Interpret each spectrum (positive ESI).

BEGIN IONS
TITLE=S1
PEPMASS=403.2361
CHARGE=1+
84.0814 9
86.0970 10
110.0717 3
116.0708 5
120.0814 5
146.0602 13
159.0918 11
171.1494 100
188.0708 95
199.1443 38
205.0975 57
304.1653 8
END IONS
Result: C21H31N4O4+; most likely C21H30N4O4 as [M+H]+. No structure assigned. Observed at 4.1 min.
Structure candidates for C21H30N4O4 [M+H]+, most likely first: CC(C)C(N)C(=O)NC(C(=O)NC(Cc1c[nH]c2ccccc12)C(=O)O)C(C)C 0.30; none of these 0.70

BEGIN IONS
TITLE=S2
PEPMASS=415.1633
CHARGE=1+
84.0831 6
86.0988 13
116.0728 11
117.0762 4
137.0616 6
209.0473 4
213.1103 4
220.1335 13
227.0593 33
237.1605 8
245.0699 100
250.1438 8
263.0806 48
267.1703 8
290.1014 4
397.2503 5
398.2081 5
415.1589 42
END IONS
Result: Not annotated. Observed at 4.6 min.

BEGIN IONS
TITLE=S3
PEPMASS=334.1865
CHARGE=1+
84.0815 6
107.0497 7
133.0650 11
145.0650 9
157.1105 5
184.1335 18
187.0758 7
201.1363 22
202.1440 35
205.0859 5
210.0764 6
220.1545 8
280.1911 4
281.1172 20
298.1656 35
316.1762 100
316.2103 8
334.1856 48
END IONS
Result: Best ion formula, uncertain: C15H28NO7+. Observed at 4.6 min.

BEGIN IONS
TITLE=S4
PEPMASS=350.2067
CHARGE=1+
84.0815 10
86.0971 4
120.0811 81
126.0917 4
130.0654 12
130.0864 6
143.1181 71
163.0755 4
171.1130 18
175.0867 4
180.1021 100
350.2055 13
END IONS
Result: C18H28N3O4+; most likely C18H27N3O4 as [M+H]+. No structure assigned. Observed at 4.3 min.

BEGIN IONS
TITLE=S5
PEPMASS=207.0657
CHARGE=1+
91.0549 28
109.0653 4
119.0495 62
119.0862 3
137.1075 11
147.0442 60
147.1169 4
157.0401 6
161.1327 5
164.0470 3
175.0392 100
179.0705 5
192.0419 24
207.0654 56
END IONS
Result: Main product ions: 175.0392 C10H7O3+, 119.0495 C8H7O+. Neutral formula C11H12O5 ([M+H-H2O]+); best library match Sinapic acid, SMILES COc1cc(C=CC(=O)O)cc(OC)c1O. Observed at 4.1 min.

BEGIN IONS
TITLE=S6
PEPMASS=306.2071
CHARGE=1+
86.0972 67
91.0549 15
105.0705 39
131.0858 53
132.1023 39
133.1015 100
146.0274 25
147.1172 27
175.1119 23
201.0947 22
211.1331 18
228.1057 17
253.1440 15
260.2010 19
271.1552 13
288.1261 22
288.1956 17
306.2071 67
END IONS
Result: Main product ions: 133.1015 C10H13+, 132.1023 C6H14NO2+, 131.0858 C10H11+, 86.0972 C5H12N+. Ion formula C18H28NO3+; adduct and structure open. Likely class: Carboxylic acids and derivatives. Observed at 4.6 min.

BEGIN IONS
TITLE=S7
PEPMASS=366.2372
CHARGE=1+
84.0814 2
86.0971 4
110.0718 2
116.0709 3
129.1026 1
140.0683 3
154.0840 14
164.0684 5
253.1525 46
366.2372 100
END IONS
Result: Main product ions: 253.1525 C11H22N2NaO3+, 164.0684 C7H11NNaO2+, 154.0840 C6H13NNaO2+, 86.0971 C5H12N+. C17H33N3NaO4+; most likely C17H33N3O4 as [M+Na]+. No structure assigned. Observed at 3.8 min.

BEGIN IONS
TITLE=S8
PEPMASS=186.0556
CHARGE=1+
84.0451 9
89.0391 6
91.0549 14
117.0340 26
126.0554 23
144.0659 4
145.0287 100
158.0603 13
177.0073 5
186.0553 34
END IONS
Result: Ion formula C11H8NO2+; adduct and structure open. Observed at 4.0 min.

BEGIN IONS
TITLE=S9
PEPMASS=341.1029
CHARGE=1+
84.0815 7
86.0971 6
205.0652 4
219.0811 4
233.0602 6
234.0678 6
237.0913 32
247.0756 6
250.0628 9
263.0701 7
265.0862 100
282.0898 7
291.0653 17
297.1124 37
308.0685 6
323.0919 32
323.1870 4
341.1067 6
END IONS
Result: Main product ions: 323.0919 C19H15O5+, 297.1124 C18H17O4+, 291.0653 C18H11O4+, 265.0862 C17H13O3+, 263.0701 C17H11O3+, 237.0913 C16H13O2+. C19H17O6+; most likely C19H16O6 as [M+H]+. No structure assigned. Observed at 4.3 min.

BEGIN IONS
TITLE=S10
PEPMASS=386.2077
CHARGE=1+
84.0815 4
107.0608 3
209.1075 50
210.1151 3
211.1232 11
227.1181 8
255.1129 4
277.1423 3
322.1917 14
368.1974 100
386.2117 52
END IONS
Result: No annotation. Observed at 4.7 min.

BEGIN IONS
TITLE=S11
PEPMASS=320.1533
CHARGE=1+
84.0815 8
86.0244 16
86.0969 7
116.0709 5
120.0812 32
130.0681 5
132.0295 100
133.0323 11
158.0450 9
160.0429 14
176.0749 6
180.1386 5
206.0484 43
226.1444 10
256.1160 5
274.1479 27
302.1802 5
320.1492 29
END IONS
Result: C14H26NO5S+; most likely C14H25NO5S as [M+H]+. No structure assigned. Observed at 4.6 min.
Structure candidates for C14H25NO5S [M+H]+, most likely first: CCCCCC(=O)CC(NC(CCSC)C(=O)O)C(=O)O (in silico) 0.17; none of these 0.83

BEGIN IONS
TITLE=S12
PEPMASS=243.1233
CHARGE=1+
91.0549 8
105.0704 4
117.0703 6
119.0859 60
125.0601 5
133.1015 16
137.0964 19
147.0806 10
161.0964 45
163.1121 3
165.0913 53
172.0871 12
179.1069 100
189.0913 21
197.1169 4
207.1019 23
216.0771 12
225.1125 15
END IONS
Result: Main product ions: 179.1069 C11H15O2+, 119.0859 C9H11+. C12H19O5+; most likely C12H18O5 as [M+H]+. No structure assigned. Observed at 3.8 min.

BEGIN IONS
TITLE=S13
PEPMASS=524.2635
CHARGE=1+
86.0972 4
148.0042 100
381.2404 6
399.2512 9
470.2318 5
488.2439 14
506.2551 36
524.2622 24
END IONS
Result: Fragment formulas: 506.2551 C25H41NNaO6S+, 399.2512 C23H36NaO4+, 86.0972 C5H12N+. C25H43NNaO7S+; most likely C25H43NO7S as [M+Na]+. No structure assigned. Likely class: Steroids and steroid derivatives. Observed at 4.8 min.
Structure candidates for C25H43NO7S [M+Na]+, most likely first: CC(CC(=O)NCCS(=O)(=O)O)C1CCC2C3C(O)C(O)C4CC(O)CCC4(C)C3CCC12C (in silico) 0.10; CC12CCC(O)CC1CC(O)C1C2CC(O)C2(C)C(CCCC(=O)NCCS(=O)(=O)O)CCC12 0.03; none of these 0.87

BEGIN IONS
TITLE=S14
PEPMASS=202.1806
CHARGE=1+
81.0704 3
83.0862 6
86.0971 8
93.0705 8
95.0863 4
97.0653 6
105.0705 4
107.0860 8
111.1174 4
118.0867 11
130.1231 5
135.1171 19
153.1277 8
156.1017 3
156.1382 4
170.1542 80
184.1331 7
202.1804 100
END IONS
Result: Assigned ions: 170.1542 C10H20NO+, 135.1171 C10H15+, 118.0867 C5H12NO2+. Ion formula C11H24NO2+; adduct and structure open. Observed at 4.6 min.

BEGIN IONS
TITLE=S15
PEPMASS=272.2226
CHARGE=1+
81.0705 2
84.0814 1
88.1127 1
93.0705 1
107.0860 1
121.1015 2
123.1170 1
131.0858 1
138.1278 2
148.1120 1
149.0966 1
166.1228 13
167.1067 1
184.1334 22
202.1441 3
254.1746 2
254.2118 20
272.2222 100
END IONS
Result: C15H30NO3+; most likely C15H29NO3 as [M+H]+. No structure assigned. Observed at 4.6 min.
Structure candidates for C15H29NO3 [M+H]+, most likely first: CCC(C)CNC(=O)CCCCCCCCC(=O)O (in silico) 0.11; CCCCCNC(=O)CCCCCCCCC(=O)O (in silico) 0.04; none of these 0.85

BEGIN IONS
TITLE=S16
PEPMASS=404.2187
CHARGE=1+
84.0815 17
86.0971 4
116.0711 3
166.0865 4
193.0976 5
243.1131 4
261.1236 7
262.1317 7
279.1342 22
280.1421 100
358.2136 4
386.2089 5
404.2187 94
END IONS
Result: Best formula C21H29N3O5 as [M+H]+; not identified further. Observed at 4.2 min.

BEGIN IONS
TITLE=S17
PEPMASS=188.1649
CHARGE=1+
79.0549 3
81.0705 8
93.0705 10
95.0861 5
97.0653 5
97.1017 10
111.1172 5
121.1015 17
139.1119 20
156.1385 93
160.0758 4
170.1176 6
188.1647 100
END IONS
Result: Ion formula C10H22NO2+; adduct and structure open. Observed at 3.9 min.

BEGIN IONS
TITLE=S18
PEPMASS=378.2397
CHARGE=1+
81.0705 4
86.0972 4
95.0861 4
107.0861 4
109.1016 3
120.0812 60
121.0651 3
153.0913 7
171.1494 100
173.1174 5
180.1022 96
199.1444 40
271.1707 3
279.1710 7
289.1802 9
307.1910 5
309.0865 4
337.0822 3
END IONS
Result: C20H32N3O4+; most likely C20H31N3O4 as [M+H]+. No structure assigned. Observed at 4.8 min.
Structure candidates for C20H31N3O4 [M+H]+, most likely first: COC(=O)C(Cc1ccccc1)NC(=O)C(NC(=O)C(N)C(C)C)C(C)C (in silico) 0.21; none of these 0.79

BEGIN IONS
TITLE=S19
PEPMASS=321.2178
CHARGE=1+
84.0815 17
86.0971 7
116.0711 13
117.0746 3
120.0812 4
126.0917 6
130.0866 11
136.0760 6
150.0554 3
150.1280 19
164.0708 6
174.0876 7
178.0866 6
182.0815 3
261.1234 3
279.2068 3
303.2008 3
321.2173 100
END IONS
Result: Peaks explained: 150.1280 C10H16N+, 130.0866 C6H12NO2+, 116.0711 C5H10NO2+, 84.0815 C5H10N+. C18H29N2O3+; most likely C18H28N2O3 as [M+H]+. No structure assigned. Likely class: Carboxylic acids and derivatives. Observed at 3.7 min.

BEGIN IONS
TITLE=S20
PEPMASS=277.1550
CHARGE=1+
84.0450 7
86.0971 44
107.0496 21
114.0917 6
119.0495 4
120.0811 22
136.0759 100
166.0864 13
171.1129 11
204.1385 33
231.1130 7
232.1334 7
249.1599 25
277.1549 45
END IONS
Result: Ion formula C15H21N2O3+; adduct and structure open. Observed at 3.7 min.
Structure candidates, most likely first: Cyclo(Tyr-Leu), CC(C)CC1NC(=O)C(Cc2ccc(O)cc2)NC1=O as [M+H]+ 0.22; CCC(C)C1NC(=O)C(Cc2ccc(O)cc2)NC1=O as [M+H]+ 0.21; H-Leu-Tyr-OH, CC(C)CC(N)C(=O)NC(Cc1ccc(O)cc1)C(=O)O as [M+H-H2O]+ 0.03; none of these 0.54

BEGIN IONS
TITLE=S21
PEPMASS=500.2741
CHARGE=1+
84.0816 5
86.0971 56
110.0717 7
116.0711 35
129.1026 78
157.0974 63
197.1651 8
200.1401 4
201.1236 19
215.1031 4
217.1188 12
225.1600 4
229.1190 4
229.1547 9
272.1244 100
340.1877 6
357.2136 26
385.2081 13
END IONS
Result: C22H38N5O8+; most likely C22H37N5O8 as [M+H]+. No structure assigned. Observed at 3.9 min.

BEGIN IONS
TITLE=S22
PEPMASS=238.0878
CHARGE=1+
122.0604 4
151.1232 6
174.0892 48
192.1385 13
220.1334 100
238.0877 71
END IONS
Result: Not annotated. Observed at 3.7 min.

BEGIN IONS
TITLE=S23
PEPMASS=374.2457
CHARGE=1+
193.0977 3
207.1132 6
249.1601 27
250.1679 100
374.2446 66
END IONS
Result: Unassigned. Observed at 4.8 min.

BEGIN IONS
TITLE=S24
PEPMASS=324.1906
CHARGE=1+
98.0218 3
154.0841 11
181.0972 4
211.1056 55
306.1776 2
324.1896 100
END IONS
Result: Fragment formulas: 211.1056 C8H16N2NaO3+, 154.0841 C6H13NNaO2+. C14H27N3NaO4+; most likely C14H27N3O4 as [M+Na]+. No structure assigned. Observed at 3.6 min.

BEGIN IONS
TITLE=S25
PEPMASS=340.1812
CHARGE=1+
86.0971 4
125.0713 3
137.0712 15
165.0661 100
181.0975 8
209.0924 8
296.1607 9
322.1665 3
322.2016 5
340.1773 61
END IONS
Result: Unknown. Observed at 4.5 min.

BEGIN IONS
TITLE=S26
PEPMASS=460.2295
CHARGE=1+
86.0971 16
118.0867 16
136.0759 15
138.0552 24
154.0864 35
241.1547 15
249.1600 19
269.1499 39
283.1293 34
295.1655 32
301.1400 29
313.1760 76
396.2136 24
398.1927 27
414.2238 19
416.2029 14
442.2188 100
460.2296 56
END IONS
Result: Fragment formulas: 442.2188 C20H32N3O8+, 313.1760 C15H25N2O5+. Best formula C20H33N3O9 as [M+H]+; not identified further. Observed at 4.1 min.

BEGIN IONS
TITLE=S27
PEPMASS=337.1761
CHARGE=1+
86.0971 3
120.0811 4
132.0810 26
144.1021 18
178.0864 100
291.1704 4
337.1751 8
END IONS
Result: C17H25N2O5+; most likely C17H24N2O5 as [M+H]+. No structure assigned. Likely class: Carboxylic acids and derivatives. Observed at 3.6 min.
Structure candidates for C17H24N2O5 [M+H]+, most likely first: CC(C)CC(NC(=O)C(Cc1ccccc1)NCC(=O)O)C(=O)O 0.49; CC(C)CC(NC(=O)CNC(Cc1ccccc1)C(=O)O)C(=O)O (in silico) 0.05; none of these 0.46

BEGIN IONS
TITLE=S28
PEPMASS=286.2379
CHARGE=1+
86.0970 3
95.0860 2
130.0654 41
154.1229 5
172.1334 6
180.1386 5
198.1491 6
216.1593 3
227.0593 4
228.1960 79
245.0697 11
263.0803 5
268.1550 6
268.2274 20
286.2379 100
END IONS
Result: Main product ions: 268.2274 C16H30NO2+, 228.1960 C13H26NO2+, 198.1491 C11H20NO2+, 172.1334 C9H18NO2+, 154.1229 C9H16NO+. C16H32NO3+; most likely C16H31NO3 as [M+H]+. No structure assigned. Observed at 4.6 min.

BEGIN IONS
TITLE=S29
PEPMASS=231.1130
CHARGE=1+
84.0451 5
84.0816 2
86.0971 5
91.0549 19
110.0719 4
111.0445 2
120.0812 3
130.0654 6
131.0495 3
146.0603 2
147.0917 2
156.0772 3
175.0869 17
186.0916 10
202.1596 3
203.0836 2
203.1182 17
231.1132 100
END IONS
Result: Ion formula C13H15N2O2+; adduct and structure open. Observed at 4.5 min.
Structure candidates, most likely first: 3-benzyl-6-(2-hydroxyethyl)piperazine-2,5-dione, O=C1NC(Cc2ccccc2)C(=O)NC1CCO as [M+H-H2O]+ 0.12; O=C1NC2CCC(=O)N2C1Cc1ccccc1 as [M+H]+ 0.06; none of these 0.82

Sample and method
Sample origin: Mus musculus
Mass spectrometer: Q Exactive
Preparation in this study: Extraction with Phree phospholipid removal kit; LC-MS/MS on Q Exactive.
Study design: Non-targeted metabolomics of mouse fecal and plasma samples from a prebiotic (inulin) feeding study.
This injection: treatment: inulin prebiotic; extract: Phree phospholipid removal kit; material: feces
Dataset: Plasma and Fecal Samples
Repository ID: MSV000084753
